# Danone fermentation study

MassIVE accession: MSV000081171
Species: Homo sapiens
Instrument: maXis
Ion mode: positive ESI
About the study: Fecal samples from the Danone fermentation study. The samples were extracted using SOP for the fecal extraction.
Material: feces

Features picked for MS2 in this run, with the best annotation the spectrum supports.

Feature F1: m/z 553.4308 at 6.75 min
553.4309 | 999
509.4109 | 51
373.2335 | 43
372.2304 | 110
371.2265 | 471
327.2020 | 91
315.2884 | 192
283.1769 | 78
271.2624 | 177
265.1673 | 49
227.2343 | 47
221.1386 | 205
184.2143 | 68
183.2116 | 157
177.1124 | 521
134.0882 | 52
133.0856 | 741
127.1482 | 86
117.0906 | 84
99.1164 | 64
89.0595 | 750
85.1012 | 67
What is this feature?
C29H61O9+; most likely C29H60O9 as [M+H]+. No structure assigned. Class: Organooxygen compounds.
Peak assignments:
  85.1012 C6H13+
  89.0595 C4H9O2+
  99.1164 C7H15+
  117.0906 C6H13O2+
  127.1482 C9H19+
  133.0856 C6H13O3+
  177.1124 C8H17O4+
  221.1386 C10H21O5+
  271.2624 C17H35O2+
  315.2884 C19H39O3+
  327.2020 C14H31O8+
  371.2265 C16H35O9+
  553.4309 C29H61O9+ precursor
Candidates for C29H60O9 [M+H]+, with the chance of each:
  CCCCCCCCCCCCCOCCOCCOCCOCCOCCOCCOCCOCCO, p=36%
  CC(C)CCCCCCCCCCOCCOCCOCCOCCOCCOCCOCCOCCO, p=5%
  other, p=59%

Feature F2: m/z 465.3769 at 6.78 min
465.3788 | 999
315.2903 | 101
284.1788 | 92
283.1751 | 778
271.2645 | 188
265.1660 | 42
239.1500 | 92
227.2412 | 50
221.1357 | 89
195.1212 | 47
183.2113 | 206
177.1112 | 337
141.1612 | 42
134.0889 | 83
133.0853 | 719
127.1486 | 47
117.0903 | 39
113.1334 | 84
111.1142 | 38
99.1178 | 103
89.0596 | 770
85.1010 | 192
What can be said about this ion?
C25H53O7+; most likely C25H52O7 as [M+H]+. No structure assigned.
Peak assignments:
  85.1010 C6H13+
  117.0903 C6H13O2+
  127.1486 C9H19+
  183.2113 C13H27+
  283.1751 C12H27O7+
  315.2903 C19H39O3+
  465.3788 C25H53O7+ precursor
Candidates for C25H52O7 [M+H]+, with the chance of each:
  CCCCCCCCCCCCCOCCOCCOCCOCCOCCOCCO, p=34%
  CC(C)CCCCCCCCCCOCCOCCOCCOCCOCCOCCO, p=13%
  other, p=53%

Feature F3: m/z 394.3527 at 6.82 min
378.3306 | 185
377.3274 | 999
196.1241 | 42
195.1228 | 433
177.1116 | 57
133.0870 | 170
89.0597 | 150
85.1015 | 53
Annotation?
C21H48NO5+; most likely C21H44O5 as [M+NH4]+. No structure assigned. Class: Organooxygen compounds.
Peak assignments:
  85.1015 C6H13+
  195.1228 C8H19O5+
  377.3274 C21H45O5+ loss of NH3
Candidates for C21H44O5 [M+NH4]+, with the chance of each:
  2-[2-[2-(2-tridecoxyethoxy)ethoxy]ethoxy]ethanol, CCCCCCCCCCCCCOCCOCCOCCOCCO, p=26%
  2-[2-[2-[2-(11-methyldodecoxy)ethoxy]ethoxy]ethoxy]ethanol, CC(C)CCCCCCCCCCOCCOCCOCCOCCO, p=3%
  other, p=71%

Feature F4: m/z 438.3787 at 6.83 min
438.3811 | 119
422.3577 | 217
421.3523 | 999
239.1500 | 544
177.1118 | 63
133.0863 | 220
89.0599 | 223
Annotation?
C23H52NO6+; most likely C23H48O6 as [M+NH4]+. No structure assigned. Class: Organooxygen compounds.
Peak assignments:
  239.1500 C10H23O6+
  421.3523 C23H49O6+ loss of NH3
  438.3811 C23H52NO6+ precursor
Candidates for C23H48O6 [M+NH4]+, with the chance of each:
  2-[2-[2-[2-(2-tridecoxyethoxy)ethoxy]ethoxy]ethoxy]ethanol, CCCCCCCCCCCCCOCCOCCOCCOCCOCCO, p=37%
  CCCCCCCCCCC(C)COCCOCCOCCOCCOCCO (in silico), p=3%
  other, p=60%

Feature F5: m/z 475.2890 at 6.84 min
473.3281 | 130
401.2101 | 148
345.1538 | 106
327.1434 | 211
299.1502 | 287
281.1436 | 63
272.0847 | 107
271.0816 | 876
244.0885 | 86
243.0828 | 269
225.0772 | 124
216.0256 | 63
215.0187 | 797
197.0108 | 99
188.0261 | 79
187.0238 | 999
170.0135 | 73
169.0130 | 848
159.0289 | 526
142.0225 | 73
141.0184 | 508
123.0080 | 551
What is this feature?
C24H43O9+; most likely C24H42O9 as [M+H]+. No structure assigned. Class: Carboxylic acids and derivatives.
Peak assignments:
  141.0184 C6H5O4+
  159.0289 C6H7O5+
  169.0130 C7H5O5+
  187.0238 C7H7O6+
  215.0187 C8H7O7+
  299.1502 C15H23O6+
  345.1538 C16H25O8+
Candidates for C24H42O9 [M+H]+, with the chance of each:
  CCCCOC(=O)CC(C(=O)OCCCC)C(C(=O)OCCCC)C(O)C(=O)OCCCC (in silico), p=15%
  other, p=85%

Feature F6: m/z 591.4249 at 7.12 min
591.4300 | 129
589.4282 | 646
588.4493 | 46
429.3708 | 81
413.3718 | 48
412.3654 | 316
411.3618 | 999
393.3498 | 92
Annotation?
C35H59O7+; most likely C35H58O7 as [M+H]+. No structure assigned.
Peak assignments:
  393.3498 C29H45+
  411.3618 C29H47O+
  429.3708 C29H49O2+
  591.4300 C35H59O7+ precursor
Candidates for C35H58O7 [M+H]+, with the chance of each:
  CCC(CCC(C)C1CCC2C3C(=O)C=C4CC(OC5OC(CO)C(O)C(O)C5O)CCC4(C)C3CCC12C)C(C)C, p=47%
  other, p=53%

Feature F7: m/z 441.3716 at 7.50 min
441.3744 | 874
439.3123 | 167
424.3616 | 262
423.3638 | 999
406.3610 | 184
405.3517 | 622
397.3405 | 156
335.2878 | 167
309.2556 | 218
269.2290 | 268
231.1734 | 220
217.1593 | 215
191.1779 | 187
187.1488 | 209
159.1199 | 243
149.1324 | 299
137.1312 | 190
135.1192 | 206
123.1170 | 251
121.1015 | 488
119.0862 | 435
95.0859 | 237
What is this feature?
The ion is C30H49O2+.
Peak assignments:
  95.0859 C7H11+
  119.0862 C9H11+
  121.1015 C9H13+
  123.1170 C9H15+
  149.1324 C11H17+
  187.1488 C14H19+
  217.1593 C15H21O+
  231.1734 C16H23O+
  309.2556 C23H33+
  405.3517 C30H45+ loss of 2 H2O
  406.3610 C30H46+•
  423.3638 C30H47O+ loss of H2O
  441.3744 C30H49O2+ precursor

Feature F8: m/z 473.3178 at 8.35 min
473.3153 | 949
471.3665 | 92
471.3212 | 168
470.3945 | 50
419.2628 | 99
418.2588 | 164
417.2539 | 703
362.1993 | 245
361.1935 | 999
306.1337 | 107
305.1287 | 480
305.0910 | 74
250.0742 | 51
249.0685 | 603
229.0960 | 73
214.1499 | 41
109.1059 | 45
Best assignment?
C29H46O3P+; most likely C29H45O3P as [M+H]+. No structure assigned. Class: Benzene and substituted derivatives.
Peak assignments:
  305.1287 C17H22O3P+
  361.1935 C21H30O3P+
  417.2539 C25H38O3P+ loss of C4H8
  473.3153 C29H46O3P+ precursor
Candidates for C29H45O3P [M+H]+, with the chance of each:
  CC(C)(C)c1ccc(OP(C)(=O)Oc2ccc(C(C)(C)C)cc2C(C)(C)C)c(C(C)(C)C)c1, p=25%
  bis(2,4-ditert-butylphenyl) methyl phosphite, COP(Oc1ccc(C(C)(C)C)cc1C(C)(C)C)Oc1ccc(C(C)(C)C)cc1C(C)(C)C, p=14%
  Cc1cc(C(C)(C)C)c(OP(O)Oc2ccc(C(C)(C)C)cc2C(C)(C)C)c(C(C)(C)C)c1, p=11%
  other, p=50%

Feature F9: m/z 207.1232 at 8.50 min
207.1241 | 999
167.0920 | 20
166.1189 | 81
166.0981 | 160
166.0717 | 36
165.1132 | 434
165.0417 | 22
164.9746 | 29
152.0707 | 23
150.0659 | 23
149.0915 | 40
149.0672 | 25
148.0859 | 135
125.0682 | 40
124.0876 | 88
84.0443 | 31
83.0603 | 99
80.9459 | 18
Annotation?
The ion is C10H15N4O+.
Peak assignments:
  83.0603 C4H7N2+
  84.0443 C4H6NO+
  124.0876 C6H10N3+ loss of C4H5NO
  148.0859 C8H10N3+ loss of C2H5NO
  150.0659 C7H8N3O+ loss of C3H7N
  165.1132 C8H13N4+ loss of C2H2O
  166.0981 C8H12N3O+ loss of C2H3N
  167.0920 C7H11N4O+ loss of C3H4
  207.1241 C10H15N4O+ precursor

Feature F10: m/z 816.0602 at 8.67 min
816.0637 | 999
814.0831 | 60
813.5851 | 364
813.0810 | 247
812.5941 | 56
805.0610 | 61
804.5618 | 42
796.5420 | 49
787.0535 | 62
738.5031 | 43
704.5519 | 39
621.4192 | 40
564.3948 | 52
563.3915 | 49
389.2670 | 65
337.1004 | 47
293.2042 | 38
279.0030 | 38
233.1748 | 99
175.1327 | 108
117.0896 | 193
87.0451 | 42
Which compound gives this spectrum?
Unassigned.

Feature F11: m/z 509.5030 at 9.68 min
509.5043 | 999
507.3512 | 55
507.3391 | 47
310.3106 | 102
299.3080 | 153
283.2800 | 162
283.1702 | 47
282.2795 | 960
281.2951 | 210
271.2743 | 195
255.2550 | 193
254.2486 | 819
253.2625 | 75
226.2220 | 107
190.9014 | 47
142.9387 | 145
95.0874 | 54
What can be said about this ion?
C32H65N2O2+; most likely C32H64N2O2 as [M+H]+. No structure assigned. Class: Fatty Acyls.
Peak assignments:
  253.2625 C16H33N2+
  254.2486 C16H32NO+
  271.2743 C16H35N2O+
  281.2951 C18H37N2+
  282.2795 C18H36NO+
  310.3106 C20H40NO+
  509.5043 C32H65N2O2+ precursor
Candidates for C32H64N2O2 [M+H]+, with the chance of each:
  N-[2-(tetradecanoylamino)ethyl]hexadecanamide, CCCCCCCCCCCCCCCC(=O)NCCNC(=O)CCCCCCCCCCCCC, p=50%
  other, p=50%

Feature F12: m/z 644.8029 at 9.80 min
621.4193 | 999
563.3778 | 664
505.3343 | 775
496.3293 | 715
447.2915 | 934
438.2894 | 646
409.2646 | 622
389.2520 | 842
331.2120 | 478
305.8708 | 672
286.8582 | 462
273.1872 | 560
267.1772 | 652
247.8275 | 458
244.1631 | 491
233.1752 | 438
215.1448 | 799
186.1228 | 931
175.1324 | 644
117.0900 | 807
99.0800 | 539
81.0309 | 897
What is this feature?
Unknown.

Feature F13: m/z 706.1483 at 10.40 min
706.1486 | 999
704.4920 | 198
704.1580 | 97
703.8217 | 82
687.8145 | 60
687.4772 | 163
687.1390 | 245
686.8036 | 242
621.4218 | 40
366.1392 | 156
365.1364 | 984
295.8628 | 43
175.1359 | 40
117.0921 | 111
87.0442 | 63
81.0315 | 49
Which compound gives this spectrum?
Unknown.

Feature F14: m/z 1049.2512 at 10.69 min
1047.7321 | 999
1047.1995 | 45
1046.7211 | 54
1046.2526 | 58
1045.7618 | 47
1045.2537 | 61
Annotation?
Unknown.

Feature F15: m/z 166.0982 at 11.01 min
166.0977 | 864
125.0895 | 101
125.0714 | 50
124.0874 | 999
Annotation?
C8H12N3O+; most likely C8H11N3O as [M+H]+. No structure assigned. Class: Organonitrogen compounds.
Peak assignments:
  124.0874 C6H10N3+ loss of C2H2O
  125.0714 C6H9N2O+ loss of C2H3N
  166.0977 C8H12N3O+ precursor
Candidates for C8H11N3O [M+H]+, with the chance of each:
  N-(4,6-dimethylpyrimidin-2-yl)acetamide, CC(=O)Nc1nc(C)cc(C)n1, p=5%
  N-(2,5-dimethylpyrimidin-4-yl)acetamide, CC(=O)Nc1nc(C)ncc1C (in silico), p=5%
  other, p=90%
